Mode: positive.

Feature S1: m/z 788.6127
{"masses": [86.0968,124.0869,124.9997,125.0904,126.1025,184.0730,185.0764,311.2932], "heights": [13,38,6,3,5,100,5,4], "label": ["C5H12N+","","C2H6O4P+","","","C5H15NO4P+","",""]}
Lipid: PC 36:1 (C44H86NO8P, [M+H]+). RT = 19.1 min

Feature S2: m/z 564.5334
{"masses": [82.0655,104.1071,252.2677,264.2677,265.2711,278.2828,282.2782,292.2988,293.3022,310.3093], "heights": [5,9,11,100,20,5,14,21,5,5], "label": ["C5H8N+","","","","","","","","",""]}
Level 3: Cer 18:1;O2/18:1 | C36H69NO3 | [M+H]+. Double-bond positions are not determined. RT = 20.5 min

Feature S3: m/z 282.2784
{"masses": [57.0706,69.0705,71.0862,81.0703,83.0860,89.0601,95.0858,97.1015,109.1013,135.1166], "heights": [62,97,51,55,100,81,73,78,47,40], "label": ["C4H9+","C5H9+","C5H11+","C6H9+","C6H11+ (loss of C12H25NO)","","C7H11+ (loss of C11H25NO)","C7H13+ (loss of C11H23NO)","C8H13+ (loss of C10H23NO)","C10H15+ (loss of C8H21NO)"]}
[M+H]+ of FA 18:1 amide, C18H35NO; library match, given at the level the spectrum supports. RT = 19.4 min

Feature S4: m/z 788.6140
{"masses": [86.0969,124.0869,124.9998,184.0730,185.0764], "heights": [13,14,5,100,5], "label": ["C5H12N+","","C2H6O4P+","C5H15NO4P+",""]}
PC 36:1, C44H86NO8P, [M+H]+; phosphatidylcholine by its class-specific fragments. RT = 18.5 min

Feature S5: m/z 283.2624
{"masses": [57.0706,69.0705,71.0861,81.0703,83.0860,89.0601,95.0859,97.1015,109.1013,135.1168], "heights": [78,100,68,72,84,80,86,66,51,42], "label": ["C4H9+","C5H9+","C5H11+","C6H9+","C6H11+","","C7H11+ (loss of C11H24O2)","C7H13+ (loss of C11H22O2)","C8H13+ (loss of C10H22O2)","C10H15+ (loss of C8H20O2)"]}
3-hydroxystearic acid, C18H36O3, [M+H-H2O]+, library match (level 2). SMILES CCCCCCCCCCCCCCCC(O)CC(=O)O Shorthand FA 18:0;O. Chain isomers are possible. RT = 18.6 min

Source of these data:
Species: Nostoc punctiforme
Acquired on: Q Exactive
Preparation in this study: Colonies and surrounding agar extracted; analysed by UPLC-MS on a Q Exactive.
Extract: colony and surrounding agar
Genotype: wild type
Strain: ATCC 29133 (PCC 73102)
Medium: BG110 agar (no nitrogen)
Project: Nostoc punctiforme ATCC 29133
Repository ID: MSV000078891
